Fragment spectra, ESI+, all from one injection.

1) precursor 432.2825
100.0002/3,131.0719/4 "C6H11O3+",133.0867/100 "C6H13O3+",177.1127/30 "C8H17O4+",
193.8284/4,224.1810/4,256.2407/4,263.7048/4,
327.2043/5,339.9395/4,415.2562/15 "C18H39O10+ (NH3 lost)"
Interpretation: C18H38O10, seen as [M+NH4]+; assigned to Nonaethylene glycol, OCCOCCOCCOCCOCCOCCOCCOCCOCCO. Likely class: Organooxygen compounds. Retention 2.3 min.
Ranked candidates for C18H38O10 [M+NH4]+: Nonaethylene glycol, OCCOCCOCCOCCOCCOCCOCCOCCOCCO, p=0.90 | none of these, p=0.10

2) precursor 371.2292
95.1246/7,111.1236/7,121.9926/6,129.0547/15 "C6H9O3+",
133.0869/100 "C6H13O3+",134.9968/7,138.9442/7,157.9167/7,
159.0828/7,169.8016/8,169.8219/8,177.1125/15 "C8H17O4+",
263.8927/7,313.2698/7,350.0246/8
Interpretation: Ion formula C16H35O9+; adduct and structure open. Retention 2.4 min.

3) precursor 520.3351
115.0566/18,121.1020/4 "C9H13+",128.9544/4,131.0710/4,
133.0865/100 "C6H13O3+",139.9167/2,156.0825/2,159.0829/14,
175.0985/4,177.1127/25 "C8H17O4+",203.1093/4,203.2079/2,
221.1408/3,252.2714/3,264.2699/22 "C18H34N+",280.2663/4,
282.2814/7 "C18H36NO+",306.3026/2,362.4036/2,383.3338/2,
388.9904/3,415.1905/2,502.5025/14
Interpretation: Ion formula C22H50NO12+; adduct and structure open. Likely class: Organooxygen compounds. Retention 2.5 min.

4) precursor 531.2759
91.0546/100 "C7H7+ benzyl/tropylium",104.0495/6,108.8497/3,117.0707/5 "C9H9+",
138.9353/3,143.0737/8,144.0816/86 "C10H10N+",159.0923/6,
161.1078/5 "C10H13N2+",171.0478/3,173.1080/12 "C11H13N2+",181.1015/4,
189.1146/24 "C10H13N4+",197.1086/9 "C13H13N2+",212.1191/12 "C13H14N3+",332.1874/22,
344.1890/17 "C21H22N5+",360.1948/54 "C20H22N7+",368.2614/4,372.1921/6,
408.1610/3,456.9409/3,471.1815/3,471.8618/3,
503.2690/24,531.2729/12 "precursor"
Interpretation: [M+H]+ of C30H30N10; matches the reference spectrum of c1ccccc1Cn1cc(CN(Cc2cn(Cc3ccccc3)nn2)Cc2cn(Cc3ccccc3)nn2)nn1. Isomers are not excluded. Retention 3.2 min.

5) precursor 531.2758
91.0547/100 "C7H7+ benzyl/tropylium",103.9425/2,104.0507/3 "C7H6N+",116.0631/2,
117.0712/5 "C9H9+",122.0722/3 "C6H8N3+",143.0738/9,144.0815/92 "C10H10N+",
159.0938/3,160.0882/3 "C9H10N3+",161.1095/5,171.0936/3 "C11H11N2+",
172.0889/3,173.1081/23 "C11H13N2+",180.0835/3,187.8551/2,
189.1142/21 "C10H13N4+",196.1010/2,197.1084/6 "C13H13N2+",201.1157/3,
212.1193/11 "C13H14N3+",213.1280/3,215.1310/4 "C12H15N4+",240.1278/2,
263.1584/3,265.1484/2,287.1565/3 "C20H19N2+",288.0092/2,
332.1890/23 "C20H22N5+",344.1891/18 "C21H22N5+",360.1945/63 "C20H22N7+",372.1972/4,
503.2696/22,503.3348/2,523.5260/2,531.2743/15 "precursor"
Interpretation: [M+H]+ of C30H30N10; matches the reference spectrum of c1(Cn2cc(CN(Cc3cn(Cc4ccccc4)nn3)Cc3cn(Cc4ccccc4)nn3)nn2)ccccc1. Stereochemistry is not determined. Retention 3.4 min.

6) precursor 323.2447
114.1333/5,129.1286/11 "C8H17O+",132.9423/4,133.0867/100 "C6H13O3+",
151.0979/11 "C6H15O4+",164.9220/12,173.1548/8 "C10H21O2+",173.1838/4,
177.1136/17 "C8H17O4+",195.1250/7,207.0270/5,239.1519/9,
295.0919/5
Interpretation: C16H35O6+; most likely C16H34O6 as [M+H]+. No structure assigned. Likely class: Organooxygen compounds. Retention 3.7 min.
Ranked candidates for C16H34O6 [M+H]+: 2-[2-[2-[2-(2-hexoxyethoxy)ethoxy]ethoxy]ethoxy]ethanol, CCCCCCOCCOCCOCCOCCOCCO, p=0.30 | CCC(C)CCOCCOCCOCCOCCOCCO, p=0.20 | CC(C)CCCOCCOCCOCCOCCOCCO, p=0.06 | none of these, p=0.44

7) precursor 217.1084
111.0446/7 "C6H7O2+",155.0709/25 "C8H11O3+ (C2H6O2 lost)",173.0815/21 "C8H13O4+ (C2H4O lost)",182.2216/2,
199.0970/6 "C10H15O4+ (H2O lost)",217.1079/100 "precursor"
Interpretation: Formula C10H16O5 ([M+H]+), rings plus double bonds: 3. No structure assigned. Retention 4.1 min.

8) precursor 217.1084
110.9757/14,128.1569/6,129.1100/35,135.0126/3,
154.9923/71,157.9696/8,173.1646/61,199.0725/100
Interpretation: Not annotated. Retention 4.1 min.

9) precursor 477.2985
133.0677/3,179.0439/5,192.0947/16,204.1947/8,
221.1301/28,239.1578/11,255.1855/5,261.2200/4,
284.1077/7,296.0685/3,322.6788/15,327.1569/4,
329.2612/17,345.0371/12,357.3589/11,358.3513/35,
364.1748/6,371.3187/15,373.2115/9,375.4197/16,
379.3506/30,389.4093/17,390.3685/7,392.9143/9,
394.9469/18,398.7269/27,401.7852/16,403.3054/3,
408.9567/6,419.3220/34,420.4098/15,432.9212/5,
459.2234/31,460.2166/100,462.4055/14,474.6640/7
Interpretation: Unknown. Retention 4.2 min.

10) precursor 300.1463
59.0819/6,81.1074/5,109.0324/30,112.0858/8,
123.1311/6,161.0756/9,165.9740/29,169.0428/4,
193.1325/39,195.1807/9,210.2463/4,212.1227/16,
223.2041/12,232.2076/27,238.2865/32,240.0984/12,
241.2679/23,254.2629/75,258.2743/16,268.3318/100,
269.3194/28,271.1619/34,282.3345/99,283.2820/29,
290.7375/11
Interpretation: No annotation. Retention 4.5 min.

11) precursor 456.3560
104.0170/4,113.1329/4,116.0825/4,117.0920/10 "C6H13O2+",
133.0868/100 "C6H13O3+",146.8294/4,151.0981/4 "C6H15O4+",157.1597/9 "C10H21O+",
175.1241/4,177.1133/34 "C8H17O4+",186.8762/4,201.1856/19 "C12H25O2+",
205.7677/4,283.1767/5 "C12H27O7+",287.9811/4,323.9952/6,
327.2057/8,371.1638/9,409.1128/5,432.8493/4,
439.3295/11 "C22H47O8+ (NH3 lost)"
Interpretation: C22H50NO8+; most likely C22H46O8 as [M+NH4]+. No structure assigned. Likely class: Organooxygen compounds. Retention 4.6 min.
Ranked candidates for C22H46O8 [M+NH4]+: CCCCCCCCOCCOCCOCCOCCOCCOCCOCCO, p=0.30 | CCCCC(CC)COCCOCCOCCOCCOCCOCCOCCO, p=0.04 | none of these, p=0.66

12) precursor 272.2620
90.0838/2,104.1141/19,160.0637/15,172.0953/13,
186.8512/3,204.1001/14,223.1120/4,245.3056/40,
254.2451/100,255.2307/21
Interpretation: Unassigned. Retention 4.6 min.

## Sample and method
Source: Homo sapiens
Instrument: LTQ Orbitrap Velos
Sample metadata: treatment: viral protein orf10 plasmid; time: 48 h; strain: HEK293T; material: cells
Dataset: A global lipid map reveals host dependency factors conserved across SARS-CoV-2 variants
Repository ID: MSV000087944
